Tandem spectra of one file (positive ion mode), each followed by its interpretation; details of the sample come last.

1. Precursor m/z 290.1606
70.0667 : 7 (C4H8N+), 83.0507 : 15 (C5H7O+), 84.0812 : 10 (C5H10N+), 85.0288 : 100 (C4H5O2+), 86.0350 : 5, 86.0955 : 9 (C5H12N+), 95.0491 : 6 (C6H7O+ loss of C7H17NO5), 101.0599 : 31 (C5H9O2+ loss of C8H15NO4), 102.0647 : 4, 110.0719 : 9, 111.0445 : 73 (C6H7O2+ loss of C7H17NO4), 112.0476 : 6, 120.0804 : 6 (C8H10N+ loss of C5H14O6), 129.0533 : 17 (C6H9O3+ loss of C7H15NO3), 130.0643 : 5 (C9H8N+ loss of C4H16O6), 132.0813 : 10 (C9H10N+ loss of C4H14O6), 136.0787 : 6, 144.0832 : 6 (C10H10N+ loss of C3H14O6), 144.1023 : 16 (C7H14NO2+ loss of C6H10O4), 146.0603 : 6 (C9H8NO+ loss of C4H16O5), 147.1104 : 5, 152.0562 : 10 (C4H10NO5+ loss of C9H14O), 158.0894 : 5, 159.0907 : 14, 170.0606 : 6, 213.0759 : 29 (C10H13O5+ loss of C3H11NO), 214.0796 : 5, 290.1605 : 40 (C13H24NO6+ precursor)
ID: Level 3: CAR 6:1;O2 | C13H23NO6 | [M+H]+. Only the carbons, unsaturation and extra oxygens of the chain are known. RT 0.9 min.

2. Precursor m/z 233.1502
70.0672 : 6, 72.0816 : 5, 74.0247 : 5, 74.0612 : 94 (C3H8NO+ loss of C7H13NO3), 84.0443 : 10 (C4H6NO+ loss of C6H15NO3), 84.0818 : 20 (C5H10N+ loss of C5H11NO4), 85.0289 : 22, 85.0772 : 5, 86.0975 : 100 (C5H12N+ loss of C5H9NO4), 87.0969 : 6, 101.0714 : 10 (C4H9N2O+ loss of C6H12O3), 103.0562 : 7, 110.0715 : 10, 112.0219 : 4, 117.0713 : 5, 126.0919 : 5, 126.1292 : 5, 130.0641 : 5, 132.0813 : 7, 132.1020 : 43 (C6H14NO2+ loss of C4H7NO2), 135.0806 : 5, 136.0753 : 10, 141.1397 : 7, 142.1247 : 13 (C8H16NO+ loss of C2H5NO3), 145.1024 : 5, 159.0804 : 5, 169.1358 : 5 (C9H17N2O+ loss of CH2O2 + H2O), 187.1444 : 22 (C9H19N2O2+ loss of CH2O2)
ID: C10H20N2O4, [M+H]+: Threonylleucine or an isomer (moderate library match). CC(C)CC(NC(=O)C(N)C(C)O)C(=O)O The isomer Thr-Ile (CCC(C)C(NC(=O)C(N)C(C)O)C(=O)O) fits about as well. Class: Organic acids and derivatives / Carboxylic acids and derivatives. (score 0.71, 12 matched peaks). RT 0.8 min.

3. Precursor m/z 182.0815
77.0384 : 4 (C6H5+ phenyl), 91.0546 : 100 (C7H7+ benzyl/tropylium), 92.0582 : 5, 95.0496 : 40 (C6H7O+ loss of C3H5NO2), 107.0496 : 16 (C7H7O+ hydroxybenzyl), 109.0649 : 5 (C7H9O+ loss of C2H3NO2), 118.0653 : 7 (C8H8N+ loss of CH2O2 + H2O), 119.0493 : 59 (C8H7O+ loss of CH5NO2), 123.0445 : 46 (C7H7O2+ loss of C2H5NO), 136.0761 : 55 (C8H10NO+ tyrosine immonium), 147.0445 : 7 (C9H7O2+ loss of H2O + NH3), 148.0399 : 12
ID: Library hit: Tyrosine; C9H11NO3; [M+H]+; c1cc(CC(N)C(=O)O)ccc1O. RT 0.4 min.

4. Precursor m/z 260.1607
83.0603 : 21 (C4H7N2+ loss of C7H15NO4), 84.0449 : 100 (C4H6NO+ loss of C7H16N2O3), 84.0823 : 32 (C5H10N+ loss of C6H12N2O4), 86.0971 : 65 (C5H12N+ loss of C6H10N2O4), 114.0909 : 28 (C6H12NO+ loss of C5H10N2O3), 116.0714 : 8 (C5H10NO2+ loss of C6H12N2O2), 120.0788 : 11, 123.0806 : 19 (C8H11O+ loss of C3H11N3O3), 126.1287 : 11 (C8H16N+ loss of C3H6N2O4), 128.1057 : 29 (C7H14NO+ loss of C4H8N2O3), 129.0664 : 20 (C5H9N2O2+ loss of C6H13NO2), 129.1035 : 11 (C6H13N2O+ loss of C5H9NO3), 130.0866 : 27 (C6H12NO2+ loss of C5H10N2O2), 132.1020 : 21 (C6H14NO2+ loss of C5H8N2O2), 136.0790 : 9, 140.0335 : 7 (C6H6NO3+ loss of C5H16N2O), 140.0720 : 7 (C7H10NO2+ loss of C4H12N2O2), 143.1185 : 14 (C7H15N2O+ loss of C4H7NO3), 144.0668 : 11 (C6H10NO3+ loss of C5H12N2O), 147.1161 : 15, 161.0934 : 8 (C6H13N2O3+ loss of C5H9NO), 169.0847 : 10, 185.1644 : 8 (C10H21N2O+ loss of CHNO3), 188.0729 : 7, 196.1466 : 14 (C10H18N3O+ loss of CH2O2 + H2O), 197.1287 : 39 (C10H17N2O2+ loss of CH5NO2), 242.1496 : 33 (C11H20N3O3+ loss of H2O), 258.2171 : 20
ID: Likely formula C11H21N3O4 ([M+H]+, ion C11H22N3O4+). Likely class: Carboxylic acids and derivatives. RT 0.7 min.

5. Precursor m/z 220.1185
67.0552 : 12, 70.0291 : 23 (C3H4NO+ loss of C6H14O4), 72.0443 : 11 (C3H6NO+ loss of C6H12O4), 73.0291 : 6 (C3H5O2+ loss of C6H13NO3), 79.0562 : 10 (C6H7+ loss of C3H11NO5), 85.0653 : 29 (C5H9O+ loss of C4H9NO4), 86.0969 : 5 (C5H12N+ loss of C4H6O5), 90.0558 : 31 (C3H8NO2+ loss of C6H10O3), 95.0498 : 32 (C6H7O+ loss of C3H11NO4), 96.0814 : 28 (C6H10N+ loss of C3H8O5), 98.0238 : 85 (C4H4NO2+ loss of C5H14O3), 103.0549 : 11, 103.0759 : 9 (C5H11O2+ loss of C4H7NO3), 113.0611 : 10 (C6H9O2+ loss of C3H9NO3), 116.0362 : 11 (C4H6NO3+ loss of C5H12O2), 120.0812 : 30, 123.0409 : 5, 123.0809 : 5, 124.0760 : 100 (C7H10NO+ loss of C2H8O4), 125.0776 : 7, 131.0702 : 6, 132.1031 : 6, 142.0862 : 37 (C7H12NO2+ loss of C2H6O3), 158.0970 : 6, 160.0958 : 7 (C7H14NO3+ loss of C2H4O2), 184.0974 : 34 (C9H14NO3+ loss of 2 H2O), 202.1080 : 28 (C9H16NO4+ loss of H2O), 220.1186 : 5 (C9H18NO5+ precursor)
ID: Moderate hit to pantothenic acid, O=C(NCCC(=O)O)C(O)C(C)(C)CO; C9H17NO5 as [M+H]+. The formula is firmer than the structure. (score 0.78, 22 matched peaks). RT 0.9 min.

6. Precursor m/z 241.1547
70.0659 : 4 (C4H8N+ loss of C8H13NO3), 84.0815 : 8 (C5H10N+ loss of C7H11NO3), 86.0615 : 4 (C4H8NO+ loss of C8H13NO2), 91.0546 : 12 (C7H7+ loss of C5H14N2O3), 95.0490 : 4 (C6H7O+ loss of C6H14N2O2), 110.0337 : 4, 110.0731 : 5, 119.0500 : 12 (C8H7O+ loss of C4H14N2O2), 120.0814 : 5 (C8H10N+ loss of C4H11NO3), 121.0675 : 3, 123.0442 : 21 (C7H7O2+ loss of C5H14N2O), 123.0810 : 4 (C8H11O+ loss of C4H10N2O2), 128.1076 : 5 (C7H14NO+ loss of C5H7NO2), 132.0662 : 10 (C5H10NO3+ loss of C7H11N), 134.0625 : 2, 136.0755 : 60 (C8H10NO+ loss of C4H11NO2), 137.0807 : 5, 147.0437 : 8, 162.0566 : 15, 165.0550 : 13, 175.1189 : 4, 179.0569 : 6, 179.0800 : 4, 182.0794 : 4, 196.0968 : 10 (C10H14NO3+ loss of C2H7N), 241.1546 : 100 (C12H21N2O3+ precursor)
ID: Composition C12H21N2O3+; not identified further. RT 0.6 min.

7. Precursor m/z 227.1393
70.0662 : 19 (C4H8N+ loss of C7H11NO3), 84.0812 : 88 (C5H10N+ loss of C6H9NO3), 85.0853 : 5, 96.0814 : 10 (C6H10N+ loss of C5H9NO3), 110.0714 : 4, 114.0544 : 9 (C5H8NO2+ loss of C6H11NO), 114.0921 : 7 (C6H12NO+ loss of C5H7NO2), 124.0760 : 5 (C7H10NO+ loss of C4H9NO2), 125.0709 : 5 (C6H9N2O+ loss of C5H10O2), 142.0866 : 100 (C7H12NO2+ loss of C4H7NO), 143.0907 : 7, 209.1282 : 6 (C11H17N2O2+ loss of H2O)
ID: Likely formula C11H18N2O3 ([M+H]+, ion C11H19N2O3+). Likely class: Carboxylic acids and derivatives. RT 0.5 min.

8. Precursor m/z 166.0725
79.0291 : 4 (C4H3N2+ loss of C2H5N3O), 95.0493 : 6, 107.0242 : 9 (C5H3N2O+ loss of CH5N3), 110.0348 : 4 (C4H4N3O+ loss of C2H4N2), 124.0508 : 51 (C5H6N3O+ loss of CH2N2), 135.0305 : 13 (C5H3N4O+ loss of CH5N), 149.0460 : 100 (C6H5N4O+ loss of NH3), 150.0486 : 6, 153.0416 : 7, 166.0726 : 50 (C6H8N5O+ precursor)
ID: Composition C6H8N5O+; not identified further. RT 0.4 min.

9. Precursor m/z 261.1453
84.0450 : 100 (C4H6NO+ loss of C7H15NO4), 84.0806 : 12 (C5H10N+ loss of C6H11NO5), 85.0472 : 5, 85.0646 : 4 (C5H9O+ loss of C6H12N2O4), 86.0964 : 80 (C5H12N+ loss of C6H9NO5), 87.1007 : 9, 102.0547 : 27 (C4H8NO2+ loss of C7H13NO3), 109.0627 : 9 (C2H9N2O3+ loss of C9H12O2), 110.0707 : 11, 113.0708 : 5 (C5H9N2O+ loss of C6H12O4), 120.0812 : 13 (C8H10N+ loss of C3H11NO5), 123.0814 : 19 (C8H11O+ loss of C3H10N2O4), 129.0652 : 6 (C5H9N2O2+ loss of C6H12O3), 129.1015 : 10 (C6H13N2O+ loss of C5H8O4), 130.0682 : 5, 130.0875 : 8 (C6H12NO2+ loss of C5H9NO3), 132.1017 : 35 (C6H14NO2+ loss of C5H7NO3), 136.0775 : 6 (C8H10NO+ loss of C3H11NO4), 137.0569 : 7 (C3H9N2O4+ loss of C8H12O), 143.1219 : 4, 165.0529 : 8 (C4H9N2O5+ loss of C7H12), 167.0800 : 6, 169.0862 : 8 (C9H13O3+ loss of C2H8N2O2), 178.1256 : 4, 181.0977 : 5 (C9H13N2O2+ loss of C2H8O3), 197.1288 : 33 (C10H17N2O2+ loss of CH2O2 + H2O), 232.0785 : 5, 243.1349 : 12 (C11H19N2O4+ loss of H2O)
ID: Likely formula C11H20N2O5 ([M+H]+, ion C11H21N2O5+). Likely class: Carboxylic acids and derivatives. RT 0.9 min.
Ranked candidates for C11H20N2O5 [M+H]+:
  0.50 Glu-Leu, CC(C)CC(NC(=O)C(N)CCC(=O)O)C(=O)O
  0.04 glutamylisoleucine, CCC(C)C(NC(=O)C(N)CCC(=O)O)C(=O)O
  0.46 something else

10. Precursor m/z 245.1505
70.0665 : 9 (C4H8N+ loss of C7H13NO4), 72.0809 : 5 (C4H10N+ loss of C7H11NO4), 84.0449 : 8 (C4H6NO+ loss of C7H15NO3), 84.0814 : 25 (C5H10N+ loss of C6H11NO4), 86.0609 : 27 (C4H8NO+ loss of C7H13NO3), 86.0968 : 36 (C5H12N+ loss of C6H9NO4), 100.0763 : 18 (C5H10NO+ loss of C6H11NO3), 110.0705 : 11, 114.0550 : 6 (C5H8NO2+ loss of C6H13NO2), 116.0713 : 6 (C5H10NO2+ loss of C6H11NO2), 123.0836 : 5, 124.0779 : 7 (C7H10NO+ loss of C4H11NO3), 129.1027 : 6 (C6H13N2O+ loss of C5H8O3), 130.0843 : 8, 132.0659 : 100 (C5H10NO3+ loss of C6H11NO), 147.1142 : 6 (C6H15N2O2+ loss of C5H6O2), 158.0945 : 6, 175.1196 : 10, 243.1644 : 5
ID: Ion formula probably C11H21N2O4+. RT 0.5 min.
Ranked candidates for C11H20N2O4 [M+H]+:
  0.16 isoleucyl-hydroxyproline, CCC(C)C(N)C(=O)N1CC(O)CC1C(=O)O
  0.15 CC(C)CC(N)C(=O)N1CC(O)CC1C(=O)O
  0.69 something else

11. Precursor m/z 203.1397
70.0653 : 6 (C4H8N+ loss of C5H11NO3), 84.0806 : 4 (C5H10N+ loss of C4H9NO3), 86.0967 : 100 (C5H12N+ loss of C4H7NO3), 87.1003 : 4, 91.0540 : 5 (C7H7+ loss of C2H12N2O3), 103.0557 : 10 (C8H7+ loss of CH12N2O3), 109.0671 : 8 (C7H9O+ loss of C2H10N2O2), 110.0699 : 5, 130.0658 : 20, 131.0648 : 6, 132.1027 : 26 (C6H14NO2+ loss of C3H5NO), 142.0868 : 4 (C7H12NO2+ loss of C2H7NO), 157.0763 : 10, 175.1182 : 7
ID: Composition C9H19N2O3+; not identified further. Likely class: Carboxylic acids and derivatives. RT 0.8 min.
Ranked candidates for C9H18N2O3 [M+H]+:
  0.12 Ala-Ile, CCC(C)C(NC(=O)C(C)N)C(=O)O
  0.06 Ala-Leu, CC(C)CC(NC(=O)C(C)N)C(=O)O
  0.82 something else

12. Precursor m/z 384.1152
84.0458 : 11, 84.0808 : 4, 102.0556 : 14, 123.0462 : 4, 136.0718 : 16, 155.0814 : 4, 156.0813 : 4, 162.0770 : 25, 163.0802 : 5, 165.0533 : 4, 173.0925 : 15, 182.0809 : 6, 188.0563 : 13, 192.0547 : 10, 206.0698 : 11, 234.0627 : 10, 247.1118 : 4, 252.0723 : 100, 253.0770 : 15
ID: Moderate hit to S-N6-succinyladenosine, O=C(O)CC(Nc1ncnc2c1ncn2C1OC(CO)C(O)C1O)C(=O)O; C14H17N5O8 as [M+H]+. The formula is firmer than the structure. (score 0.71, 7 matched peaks). RT 1.1 min.

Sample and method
Source: Mus musculus
Mass spectrometer: maXis
Preparation in this study: Fecal samples extracted with methanol; C18 reversed-phase UHPLC, Bruker maXis Impact, positive polarity LC-MS/MS.
This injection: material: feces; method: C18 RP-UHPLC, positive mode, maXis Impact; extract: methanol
Data set: SEED Mouse Fecal
MassIVE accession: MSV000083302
